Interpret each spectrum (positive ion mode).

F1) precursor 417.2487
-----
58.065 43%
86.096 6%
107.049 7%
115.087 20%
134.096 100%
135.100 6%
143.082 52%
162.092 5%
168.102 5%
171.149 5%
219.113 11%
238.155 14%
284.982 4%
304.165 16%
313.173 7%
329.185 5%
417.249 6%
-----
C22H33N4O4+; most likely C22H32N4O4 as [M+H]+. No structure assigned. Class: Carboxylic acids and derivatives. (p = 0.99). RT = 21 s.
Peak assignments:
- 58.065 = C3H8N+
- 86.096 = C5H12N+
- 107.049 = C7H7O+
- 115.087 = C5H11N2O+
- 134.096 = C9H12N+
- 143.082 = C6H11N2O2+
- 162.092 = C10H12NO+
- 168.102 = C9H14NO2+
- 171.149 = C9H19N2O+
- 219.113 = C12H15N2O2+
- 238.155 = C12H20N3O2+
- 304.165 = C16H22N3O3+
- 329.185 = C19H25N2O3+ (loss of C3H8N2O)
- 417.249 = C22H33N4O4+ (precursor)
Chance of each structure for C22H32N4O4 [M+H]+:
- CC(C)CC1N=C(O)C(C)N(C)C(=O)CN=C(O)C(Cc2ccccc2)N(C)C1=O: 0.14
- CC(C)CC1NC(=O)C(Cc2ccccc2)N(C)C(=O)CNC(=O)C(C)N(C)C1=O (in silico): 0.03
- none of these: 0.83

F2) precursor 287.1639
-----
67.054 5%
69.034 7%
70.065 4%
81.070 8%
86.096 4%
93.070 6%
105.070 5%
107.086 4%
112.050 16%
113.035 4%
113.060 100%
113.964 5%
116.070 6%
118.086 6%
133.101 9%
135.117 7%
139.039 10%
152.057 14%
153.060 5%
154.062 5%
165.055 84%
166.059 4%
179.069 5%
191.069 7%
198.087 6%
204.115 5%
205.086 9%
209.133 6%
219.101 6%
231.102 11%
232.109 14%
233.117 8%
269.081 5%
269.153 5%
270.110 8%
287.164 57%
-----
Composition C18H23O3+; not identified further. (p = 0.99). RT = 23 s.
Peak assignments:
- 67.054 = C5H7+
- 69.034 = C4H5O+
- 81.070 = C6H9+
- 93.070 = C7H9+
- 105.070 = C8H9+
- 107.086 = C8H11+
- 113.060 = C6H9O2+
- 139.039 = C7H7O3+
- 165.055 = C9H9O3+
- 179.069 = C10H11O3+
- 191.069 = C11H11O3+ (loss of C7H12)
- 205.086 = C12H13O3+ (loss of C6H10)
- 209.133 = C16H17+ (loss of C2H6O3)
- 219.101 = C13H15O3+ (loss of C5H8)
- 231.102 = C14H15O3+ (loss of C4H8)
- 232.109 = C14H16O3+•
- 233.117 = C14H17O3+ (loss of C4H6)
- 269.153 = C18H21O2+ (loss of H2O)
- 287.164 = C18H23O3+ (precursor)

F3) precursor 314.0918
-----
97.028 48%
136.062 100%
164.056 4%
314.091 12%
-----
Level 2: 5'-Deoxy-5'-(methylsulfinyl)adenosine | C11H15N5O4S | [M+H]+ | CS(=O)CC1OC(n2cnc3c(N)ncnc32)C(O)C1O. RT = 23 s.
Peak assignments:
- 97.028 = C5H5O2+
- 136.062 = C5H6N5+ protonated adenine
- 164.056 = C6H6N5O+
- 314.091 = C11H16N5O4S+ (precursor)

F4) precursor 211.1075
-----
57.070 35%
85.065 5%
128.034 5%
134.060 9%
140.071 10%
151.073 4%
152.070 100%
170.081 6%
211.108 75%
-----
Composition C10H15N2O3+; not identified further. (p = 1.00). RT = 25 s.
Peak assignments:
- 57.070 = C4H9+
- 85.065 = C5H9O+
- 128.034 = C5H6NO3+ (loss of C5H9N)
- 134.060 = C8H8NO+ (loss of C2H7NO2)
- 140.071 = C7H10NO2+ (loss of C3H5NO)
- 152.070 = C8H10NO2+ (loss of C2H5NO)
- 170.081 = C8H12NO3+ (loss of C2H3N)
- 211.108 = C10H15N2O3+ (precursor)
Chance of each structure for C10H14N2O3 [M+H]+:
- CC(=O)NCc1c(CO)cnc(C)c1O: 0.14
- CC(=O)NCc1c(O)c(=O)cc(C)n1C: 0.05
- none of these: 0.81

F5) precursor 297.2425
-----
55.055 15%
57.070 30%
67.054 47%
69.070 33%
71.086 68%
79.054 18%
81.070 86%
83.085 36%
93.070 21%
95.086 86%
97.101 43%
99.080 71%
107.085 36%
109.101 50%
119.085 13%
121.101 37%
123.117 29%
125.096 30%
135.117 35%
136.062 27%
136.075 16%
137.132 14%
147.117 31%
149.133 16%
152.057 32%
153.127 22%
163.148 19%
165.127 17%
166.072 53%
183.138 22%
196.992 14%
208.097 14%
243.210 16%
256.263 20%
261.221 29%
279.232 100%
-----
Composition C18H33O3+; not identified further. (p = 1.00). RT = 26 s.
Peak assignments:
- 55.055 = C4H7+
- 57.070 = C4H9+
- 67.054 = C5H7+
- 69.070 = C5H9+
- 71.086 = C5H11+
- 79.054 = C6H7+
- 81.070 = C6H9+
- 83.085 = C6H11+
- 93.070 = C7H9+
- 95.086 = C7H11+
- 97.101 = C7H13+
- 99.080 = C6H11O+
- 107.085 = C8H11+
- 109.101 = C8H13+
- 119.085 = C9H11+
- 123.117 = C9H15+
- 125.096 = C8H13O+
- 137.132 = C10H17+
- 149.133 = C11H17+
- 153.127 = C10H17O+
- 163.148 = C12H19+
- 165.127 = C11H17O+
- 183.138 = C11H19O2+
- 243.210 = C18H27+ (loss of 3 H2O)
- 261.221 = C18H29O+ (loss of 2 H2O)
- 279.232 = C18H31O2+ (loss of H2O)

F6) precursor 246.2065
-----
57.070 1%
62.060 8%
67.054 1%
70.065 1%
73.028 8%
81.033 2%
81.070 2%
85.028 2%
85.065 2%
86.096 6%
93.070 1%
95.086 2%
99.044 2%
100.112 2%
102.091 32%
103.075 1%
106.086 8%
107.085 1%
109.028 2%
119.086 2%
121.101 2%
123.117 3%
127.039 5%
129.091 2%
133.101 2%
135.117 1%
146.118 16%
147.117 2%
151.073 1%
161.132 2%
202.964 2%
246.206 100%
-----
Composition C13H28NO3+; not identified further. (p = 0.94). RT = 27 s.
Peak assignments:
- 57.070 = C4H9+
- 62.060 = C2H8NO+
- 67.054 = C5H7+
- 70.065 = C4H8N+
- 73.028 = C3H5O2+
- 81.033 = C5H5O+
- 81.070 = C6H9+
- 85.028 = C4H5O2+
- 85.065 = C5H9O+
- 86.096 = C5H12N+
- 93.070 = C7H9+
- 95.086 = C7H11+
- 99.044 = C5H7O2+
- 100.112 = C6H14N+
- 102.091 = C5H12NO+
- 103.075 = C5H11O2+
- 106.086 = C4H12NO2+
- 107.085 = C8H11+
- 119.086 = C9H11+
- 123.117 = C9H15+
- 129.091 = C7H13O2+
- 146.118 = C7H16NO2+
- 161.132 = C12H17+ (loss of CH11NO3)
- 246.206 = C13H28NO3+ (precursor)

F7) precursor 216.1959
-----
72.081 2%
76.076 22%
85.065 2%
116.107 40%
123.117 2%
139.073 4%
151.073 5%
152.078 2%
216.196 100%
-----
C12H26NO2+; most likely C12H25NO2 as [M+H]+. No structure assigned. (p = 0.98). RT = 27 s.
Peak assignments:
- 72.081 = C4H10N+
- 76.076 = C3H10NO+
- 85.065 = C5H9O+
- 116.107 = C6H14NO+
- 123.117 = C9H15+ (loss of C3H11NO2)
- 216.196 = C12H26NO2+ (precursor)
Chance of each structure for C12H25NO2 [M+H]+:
- 1-(2-hydroxypropyl)-2,2,6,6-tetramethylpiperidin-4-ol, CC(O)CN1C(C)(C)CC(O)CC1(C)C: 0.30
- 1-(3-hydroxypropyl)-2,2,6,6-tetramethylpiperidin-4-ol, CC1(C)CC(O)CC(C)(C)N1CCCO (in silico): 0.08
- 1-(2-methoxyethyl)-2,2,6,6-tetramethylpiperidin-4-ol, COCCN1C(C)(C)CC(O)CC1(C)C: 0.04
- none of these: 0.58

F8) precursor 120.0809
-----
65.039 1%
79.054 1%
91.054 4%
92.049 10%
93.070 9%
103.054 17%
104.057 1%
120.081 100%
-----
Composition C8H10N+; not identified further. (p = 1.00). RT = 29 s.
Peak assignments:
- 65.039 = C5H5+ (loss of C3H5N)
- 79.054 = C6H7+ (loss of C2H3N)
- 91.054 = C7H7+ (loss of CH3N)
- 92.049 = C6H6N+ (loss of C2H4)
- 93.070 = C7H9+ (loss of HCN)
- 103.054 = C8H7+ (loss of NH3)
- 120.081 = C8H10N+ (precursor)

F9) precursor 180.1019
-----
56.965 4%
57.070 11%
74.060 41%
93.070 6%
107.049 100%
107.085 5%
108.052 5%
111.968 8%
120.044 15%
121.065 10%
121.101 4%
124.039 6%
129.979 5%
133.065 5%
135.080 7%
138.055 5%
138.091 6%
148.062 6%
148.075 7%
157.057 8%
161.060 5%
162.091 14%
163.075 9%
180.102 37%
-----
C10H14NO2+; most likely C10H13NO2 as [M+H]+. No structure assigned. (p = 0.93). RT = 30 s.
Peak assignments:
- 57.070 = C4H9+
- 74.060 = C3H8NO+
- 93.070 = C7H9+ (loss of C3H5NO2)
- 107.049 = C7H7O+ (loss of C3H7NO)
- 107.085 = C8H11+ (loss of C2H3NO2)
- 120.044 = C7H6NO+ (loss of C3H8O)
- 121.065 = C8H9O+ (loss of C2H5NO)
- 124.039 = C6H6NO2+ (loss of C4H8)
- 133.065 = C9H9O+ (loss of CH5NO)
- 135.080 = C9H11O+ (loss of CH3NO)
- 138.055 = C7H8NO2+ (loss of C3H6)
- 138.091 = C8H12NO+ (loss of C2H2O)
- 148.075 = C9H10NO+ (loss of CH4O)
- 162.091 = C10H12NO+ (loss of H2O)
- 163.075 = C10H11O2+ (loss of NH3)
- 180.102 = C10H14NO2+ (precursor)

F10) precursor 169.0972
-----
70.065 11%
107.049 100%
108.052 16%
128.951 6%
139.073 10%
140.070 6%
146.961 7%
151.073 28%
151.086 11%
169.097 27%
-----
Composition C8H13N2O2+; not identified further. (p = 0.99). RT = 30 s.
Peak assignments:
- 70.065 = C4H8N+ (loss of C4H5NO2)
- 107.049 = C7H7O+ (loss of CH6N2O)
- 140.070 = C7H10NO2+ (loss of CH3N)
- 151.086 = C8H11N2O+ (loss of H2O)
- 169.097 = C8H13N2O2+ (precursor)

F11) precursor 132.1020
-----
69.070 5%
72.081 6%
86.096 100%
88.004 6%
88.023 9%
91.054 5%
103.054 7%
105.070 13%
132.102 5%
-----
C6H14NO2+; most likely C6H13NO2 as [M+H]+. No structure assigned. (p = 0.95). RT = 31 s.
Peak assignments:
- 69.070 = C5H9+ (loss of CH5NO2)
- 72.081 = C4H10N+ (loss of C2H4O2)
- 86.096 = C5H12N+ (loss of CH2O2)
- 132.102 = C6H14NO2+ (precursor)
Chance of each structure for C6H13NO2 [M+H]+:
- Leucine, CC(C)CC(N)C(=O)O: 0.48
- Isoleucine, CCC(C)C(N)C(=O)O: 0.08
- Norleucine, CCCCC(N)C(=O)O: 0.03
- none of these: 0.41

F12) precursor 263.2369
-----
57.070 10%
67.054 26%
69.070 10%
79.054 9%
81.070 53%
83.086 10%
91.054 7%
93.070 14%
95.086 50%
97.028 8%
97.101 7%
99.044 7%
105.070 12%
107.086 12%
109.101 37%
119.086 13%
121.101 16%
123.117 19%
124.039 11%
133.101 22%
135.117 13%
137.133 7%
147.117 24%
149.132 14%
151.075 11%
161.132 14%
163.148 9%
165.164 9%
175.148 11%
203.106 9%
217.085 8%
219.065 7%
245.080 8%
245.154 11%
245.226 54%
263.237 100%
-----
Composition C18H31O+; not identified further. (p = 1.00). RT = 31 s.
Peak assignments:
- 57.070 = C4H9+
- 67.054 = C5H7+
- 69.070 = C5H9+
- 79.054 = C6H7+
- 81.070 = C6H9+
- 83.086 = C6H11+
- 91.054 = C7H7+
- 93.070 = C7H9+
- 95.086 = C7H11+
- 97.101 = C7H13+
- 105.070 = C8H9+
- 107.086 = C8H11+
- 109.101 = C8H13+
- 119.086 = C9H11+
- 123.117 = C9H15+
- 137.133 = C10H17+
- 149.132 = C11H17+
- 161.132 = C12H17+
- 163.148 = C12H19+
- 165.164 = C12H21+ (loss of C6H10O)
- 175.148 = C13H19+ (loss of C5H12O)
- 245.226 = C18H29+ (loss of H2O)
- 263.237 = C18H31O+ (precursor)

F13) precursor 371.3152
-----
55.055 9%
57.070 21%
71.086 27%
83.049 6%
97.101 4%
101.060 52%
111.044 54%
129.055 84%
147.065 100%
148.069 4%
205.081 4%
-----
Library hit: Di(2-ethylhexyl) adipate; C22H42O4; [M+H]+; CCCCC(CC)COC(=O)CCCCC(=O)OCC(CC)CCCC. RT = 32 s.
Peak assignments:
- 55.055 = C4H7+
- 57.070 = C4H9+ from *CCCC
- 71.086 = C5H11+
- 83.049 = C5H7O+
- 101.060 = C5H9O2+
- 111.044 = C6H7O2+
- 129.055 = C6H9O3+
- 147.065 = C6H11O4+

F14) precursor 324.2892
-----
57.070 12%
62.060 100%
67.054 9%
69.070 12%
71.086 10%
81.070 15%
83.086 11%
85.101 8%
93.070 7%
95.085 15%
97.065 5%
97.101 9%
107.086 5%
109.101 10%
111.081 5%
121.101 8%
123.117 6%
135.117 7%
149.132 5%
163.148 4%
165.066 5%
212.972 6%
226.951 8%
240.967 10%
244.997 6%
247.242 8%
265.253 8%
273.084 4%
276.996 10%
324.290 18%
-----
NAE 18:2, C20H37NO2, [M+H]+; N-acylethanolamine by its class-specific fragments. RT = 33 s.
Peak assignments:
- 57.070 = C4H9+
- 62.060 = C2H8NO+
- 67.054 = C5H7+
- 69.070 = C5H9+
- 71.086 = C5H11+
- 81.070 = C6H9+
- 83.086 = C6H11+
- 85.101 = C6H13+
- 93.070 = C7H9+
- 95.085 = C7H11+
- 97.065 = C6H9O+
- 97.101 = C7H13+
- 107.086 = C8H11+
- 109.101 = C8H13+
- 111.081 = C7H11O+
- 123.117 = C9H15+
- 149.132 = C11H17+
- 163.148 = C12H19+
- 247.242 = C18H31+ (loss of C2H7NO2)
- 265.253 = C18H33O+ (loss of C2H5NO)
- 324.290 = C20H38NO2+ (precursor)

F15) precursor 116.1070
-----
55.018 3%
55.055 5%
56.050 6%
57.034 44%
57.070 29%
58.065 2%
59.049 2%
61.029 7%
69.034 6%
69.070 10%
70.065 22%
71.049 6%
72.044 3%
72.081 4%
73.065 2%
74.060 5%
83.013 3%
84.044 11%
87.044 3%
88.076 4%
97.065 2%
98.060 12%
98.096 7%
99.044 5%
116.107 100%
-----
Composition C6H14NO+; not identified further. Possibly formed in the source. (p = 1.00). RT = 35 s.
Peak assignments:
- 55.018 = C3H3O+ (loss of C3H11N)
- 55.055 = C4H7+ (loss of C2H7NO)
- 56.050 = C3H6N+ (loss of C3H8O)
- 57.034 = C3H5O+ (loss of C3H9N)
- 57.070 = C4H9+ (loss of C2H5NO)
- 58.065 = C3H8N+ (loss of C3H6O)
- 59.049 = C3H7O+ (loss of C3H7N)
- 69.070 = C5H9+ (loss of CH5NO)
- 70.065 = C4H8N+ (loss of C2H6O)
- 71.049 = C4H7O+ (loss of C2H7N)
- 72.044 = C3H6NO+ (loss of C3H8)
- 72.081 = C4H10N+ (loss of C2H4O)
- 73.065 = C4H9O+ (loss of C2H5N)
- 74.060 = C3H8NO+ (loss of C3H6)
- 88.076 = C4H10NO+ (loss of C2H4)
- 98.096 = C6H12N+ (loss of H2O)
- 116.107 = C6H14NO+ (precursor)

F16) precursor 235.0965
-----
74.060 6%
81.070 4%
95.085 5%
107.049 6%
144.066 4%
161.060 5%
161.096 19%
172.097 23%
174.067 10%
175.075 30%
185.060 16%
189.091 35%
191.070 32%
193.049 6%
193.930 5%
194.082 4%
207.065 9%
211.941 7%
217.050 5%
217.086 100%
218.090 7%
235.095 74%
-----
C13H15O4+; most likely C13H14O4 as [M+H]+. No structure assigned. (p = 0.81). RT = 37 s.
Peak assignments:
- 81.070 = C6H9+
- 95.085 = C7H11+
- 107.049 = C7H7O+
- 161.060 = C10H9O2+ (loss of C3H6O2)
- 161.096 = C11H13O+ (loss of C2H2O3)
- 175.075 = C11H11O2+ (loss of C2H4O2)
- 185.060 = C12H9O2+ (loss of CH6O2)
- 189.091 = C12H13O2+ (loss of CH2O2)
- 191.070 = C11H11O3+ (loss of C2H4O)
- 193.049 = C10H9O4+ (loss of C3H6)
- 207.065 = C11H11O4+ (loss of C2H4)
- 217.086 = C13H13O3+ (loss of H2O)
- 235.095 = C13H15O4+ (precursor)

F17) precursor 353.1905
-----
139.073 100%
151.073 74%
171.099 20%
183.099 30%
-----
Unknown. RT = 38 s

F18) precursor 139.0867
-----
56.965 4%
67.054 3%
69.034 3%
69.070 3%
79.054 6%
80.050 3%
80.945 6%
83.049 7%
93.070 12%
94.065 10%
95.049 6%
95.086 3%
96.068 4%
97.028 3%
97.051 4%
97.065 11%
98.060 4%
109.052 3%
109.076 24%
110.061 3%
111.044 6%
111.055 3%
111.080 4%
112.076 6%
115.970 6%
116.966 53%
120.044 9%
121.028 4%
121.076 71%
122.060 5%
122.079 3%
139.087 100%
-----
Composition C7H11N2O+; not identified further. (p = 0.93). RT = 39 s.
Peak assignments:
- 67.054 = C5H7+ (loss of C2H4N2O)
- 69.034 = C4H5O+ (loss of C3H6N2)
- 69.070 = C5H9+ (loss of C2H2N2O)
- 79.054 = C6H7+ (loss of CH4N2O)
- 80.050 = C5H6N+ (loss of C2H5NO)
- 83.049 = C5H7O+ (loss of C2H4N2)
- 94.065 = C6H8N+ (loss of CH3NO)
- 95.049 = C6H7O+ (loss of CH4N2)
- 97.065 = C6H9O+ (loss of CH2N2)
- 98.060 = C5H8NO+ (loss of C2H3N)
- 109.076 = C6H9N2+ (loss of CH2O)
- 110.061 = C6H8NO+ (loss of CH3N)
- 111.055 = C5H7N2O+ (loss of C2H4)
- 112.076 = C6H10NO+ (loss of HCN)
- 121.076 = C7H9N2+ (loss of H2O)
- 122.060 = C7H8NO+ (loss of NH3)
- 139.087 = C7H11N2O+ (precursor)

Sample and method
Sample origin: Alternaria
Acquired on: Q Exactive
Preparation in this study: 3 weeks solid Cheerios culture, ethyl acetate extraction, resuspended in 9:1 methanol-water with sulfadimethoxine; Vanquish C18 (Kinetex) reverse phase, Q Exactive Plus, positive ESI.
Time: 3 weeks
Method: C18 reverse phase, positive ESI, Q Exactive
Extract: ethyl acetate
Material: fungal culture extract
Project: Chemical and Genetic Fungal Diversity
